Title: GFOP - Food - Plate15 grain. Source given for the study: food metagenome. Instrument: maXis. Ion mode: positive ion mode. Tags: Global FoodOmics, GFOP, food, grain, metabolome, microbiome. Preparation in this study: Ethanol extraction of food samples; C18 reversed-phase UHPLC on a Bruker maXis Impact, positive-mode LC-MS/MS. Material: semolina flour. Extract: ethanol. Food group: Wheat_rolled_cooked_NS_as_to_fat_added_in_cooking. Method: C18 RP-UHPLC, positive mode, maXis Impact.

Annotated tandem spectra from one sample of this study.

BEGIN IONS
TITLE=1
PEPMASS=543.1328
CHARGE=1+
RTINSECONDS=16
543.1313 100 C21H28NaO15+ (precursor)
381.0789 26 C15H18NaO10+
382.0833 4
363.0669 4
383.0787 2 C11H20NaO13+
364.0654 1
365.0688 1
END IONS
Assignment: C21H28NaO15+; most likely C21H28O15 as [M+Na]+. No structure assigned.

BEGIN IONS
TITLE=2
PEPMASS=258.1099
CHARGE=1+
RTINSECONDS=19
124.9994 100 C2H6O4P+
184.0734 58 C5H15NO4P+ loss of C3H6O2
104.1073 53 C5H14NO+
86.0972 21 C5H12N+
124.0402 11
97.0283 10
98.9834 9 H4O4P+
166.0637 6 C5H13NO3P+ loss of C3H8O3
258.1116 6 C8H21NO6P+ (precursor)
126.0045 5
185.0771 5
143.0095 4
71.0729 3
105.1113 2
END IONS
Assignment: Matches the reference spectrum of Glycero-3-phosphocholine. Formula C8H20NO6P, ion [M+H]+, structure C[N+](C)(C)CCOP(=O)([O-])OCC(O)CO. The isomer LPE O-3:0 (CCCOCC(O)COP(=O)(O)OCCN) fits about as well. Belongs to Glycerophospholipids.

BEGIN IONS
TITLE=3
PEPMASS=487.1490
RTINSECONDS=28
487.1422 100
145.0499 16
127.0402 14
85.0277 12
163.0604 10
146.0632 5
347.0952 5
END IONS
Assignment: Unassigned.

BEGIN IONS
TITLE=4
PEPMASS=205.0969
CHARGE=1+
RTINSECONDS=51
146.0598 100 C9H8NO+ loss of C2H5NO
118.0650 76 C8H8N+ (piece *c1c[nH]c2ccccc12)
144.0801 50 C10H10N+ loss of CH3NO2
143.0728 49 C10H9N+•
132.0800 26 C9H10N+ (piece *Cc1c[nH]c2ccccc12)
142.0648 22 C10H8N+ loss of CH5NO2
170.0591 19 C11H8NO+ loss of H2O + NH3
159.0926 19 C10H11N2+ tryptophan immonium
130.0651 18 C9H8N+ indolylmethyl (quinolinium)
115.0544 17 C9H7+ loss of C2H6N2O2
188.0707 17 C11H10NO2+ loss of NH3
117.0593 11
147.0628 7
155.0613 5
119.0696 5
145.0830 5
91.0527 4
160.0779 4
116.0575 3
131.0679 3
133.0819 2
171.0618 2
END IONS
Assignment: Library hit: Tryptophan; C11H12N2O2; [M+H]+; NC(Cc1c[nH]c2ccccc12)C(=O)O. Class: Indoles and derivatives.

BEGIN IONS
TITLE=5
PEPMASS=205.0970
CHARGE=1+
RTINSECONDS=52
146.0600 100 C9H8NO+ loss of C2H5NO
118.0650 95 C8H8N+ (piece *c1c[nH]c2ccccc12)
143.0723 50 C10H9N+•
144.0800 49 C10H10N+ loss of CH3NO2
132.0806 29 C9H10N+ (piece *Cc1c[nH]c2ccccc12)
142.0650 23 C10H8N+ loss of CH5NO2
170.0601 20 C11H8NO+ loss of H2O + NH3
130.0650 19 C9H8N+ indolylmethyl (quinolinium)
115.0541 18 C9H7+ loss of C2H6N2O2
159.0918 17 C10H11N2+ tryptophan immonium
188.0705 16 C11H10NO2+ loss of NH3
117.0595 12
147.0629 7
119.0682 6
155.0603 5
91.0548 5 C7H7+
160.0760 4
133.0835 4
145.0840 3
116.0591 3
131.0681 2
189.0734 2
END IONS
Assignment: Neutral formula C11H12N2O2 ([M+H]+); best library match Tryptophan, SMILES c1cccc2[nH]cc(CC(N)C(=O)O)c12. (Indoles and derivatives)

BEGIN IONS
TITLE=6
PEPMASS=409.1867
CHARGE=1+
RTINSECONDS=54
188.0708 100 C11H10NO2+
205.0963 20 C11H13N2O2+
146.0603 17 C9H8NO+
189.0738 11
144.0820 5
159.0914 3
147.0639 3
206.1000 2
132.0805 2
170.0626 1
190.0780 1
END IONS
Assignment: Composition C22H25N4O4+; not identified further. Class: Indoles and derivatives.
Ranked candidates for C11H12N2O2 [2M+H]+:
  Tryptophan, NC(Cc1c[nH]c2ccccc12)C(=O)O, p=0.30
  none of these, p=0.70

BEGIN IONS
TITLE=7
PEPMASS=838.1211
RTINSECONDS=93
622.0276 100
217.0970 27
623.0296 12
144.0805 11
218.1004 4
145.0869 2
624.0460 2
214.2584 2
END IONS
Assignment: Unknown.

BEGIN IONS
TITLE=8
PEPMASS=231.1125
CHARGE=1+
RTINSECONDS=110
158.0966 100 C11H12N+ loss of C2H3NO2
143.0721 50 C10H9N+•
168.0800 30 C12H10N+ loss of CH5NO2
130.0654 17 C9H8N+ indolylmethyl (quinolinium)
156.0822 14
159.0995 14
154.0654 14 C11H8N+ loss of C2H7NO2
144.0786 12
157.0880 11 C11H11N+•
169.0861 9
118.0617 8
146.0571 7
188.0689 6
167.0733 6
141.0693 5
115.0556 4
172.0796 4
170.0939 4
185.1051 4
END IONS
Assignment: [M+H]+, C13H14N2O2, C1(C)NC(C(=O)O)Cc2c1[nH]c1ccccc21, Tetrahydroharman-3-carboxylic acid [level 2]. (Alkaloids and derivatives > Harmala alkaloids)

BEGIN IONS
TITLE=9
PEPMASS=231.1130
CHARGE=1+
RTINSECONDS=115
158.0963 100 C11H12N+ loss of C2H3NO2
143.0732 47 C10H9N+•
168.0814 35 C12H10N+ loss of CH5NO2
130.0655 15 C9H8N+ indolylmethyl (quinolinium)
146.0594 14 C9H8NO+ loss of C4H7NO
154.0649 13 C11H8N+ loss of C2H7NO2
157.0885 13 C11H11N+•
159.1008 12
144.0784 11
156.0784 11
155.0683 6
169.0822 5
118.0648 5 C8H8N+
167.0756 4
196.0734 4
188.0691 3
214.0822 3
142.0629 2
117.0607 2
END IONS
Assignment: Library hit: Tetrahydroharman-3-carboxylic acid; C13H14N2O2; [M+H]+; CC1NC(C(=O)O)Cc2c1[nH]c1ccccc21. Compound class: Harmala alkaloids.

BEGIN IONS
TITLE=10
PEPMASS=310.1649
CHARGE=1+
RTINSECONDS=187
251.0906 100 C13H15O5+ (piece *CCOC(=O)C=Cc1cc(OC)c(O)c(OC)c1)
175.0394 30
207.0642 26 C11H11O4+ (piece *C(=O)C=Cc1cc(OC)c(O)c(OC)c1)
252.0945 9
147.0433 8 C9H7O2+ coumaroyl acylium
119.0482 7 C8H7O+
208.0700 3
164.0451 3
236.0670 3
179.0719 3
253.0951 2
176.0429 2
147.0822 2
115.0524 2
191.0288 2
END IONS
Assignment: C16H24NO5, seen as [M]+. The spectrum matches Sinapine, COc1cc(C=CC(=O)OCC[N+](C)(C)C)cc(OC)c1O (MSI level 2). Compound class: Phenylpropanoids and polyketides / Cinnamic acids and derivatives.

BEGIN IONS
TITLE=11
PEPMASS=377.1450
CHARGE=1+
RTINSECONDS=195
243.0872 100
377.1447 40 C17H21N4O6+ (precursor)
216.0747 18
172.0878 13 C10H10N3+
244.0904 12
359.1342 6 C17H19N4O5+ loss of H2O
198.0648 5
200.0845 4
173.0860 3
217.0830 3
184.0948 2
END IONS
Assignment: [M+H]+, C17H20N4O6, Cc1cc2nc3c(=O)[nH]c(=O)nc-3n(CC(O)C(O)C(O)CO)c2cc1C, Riboflavin [level 2]. Compound class: Organoheterocyclic compounds / Pteridines and derivatives.

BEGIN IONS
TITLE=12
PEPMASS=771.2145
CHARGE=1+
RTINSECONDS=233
207.0653 100 C11H11O4+
175.0395 14 C10H7O3+
208.0689 13
369.1194 8 C17H21O9+
705.1815 6 C36H33O15+ loss of CH6O3
249.0748 6 C13H13O5+
313.0711 6 C17H13O6+
681.1797 6 C34H33O15+ loss of C3H6O3
735.1943 6 C37H35O16+ loss of 2 H2O
367.0809 5 C20H15O7+
615.1508 5
409.0906 5 C22H17O8+
651.1700 5 C33H31O14+
337.0728 5
391.0794 5
753.2022 4 C37H37O17+ loss of H2O
585.1403 4
379.0786 3
283.0599 3
351.1087 3
633.1603 3
349.0719 3
END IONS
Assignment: Composition C37H39O18+; not identified further.
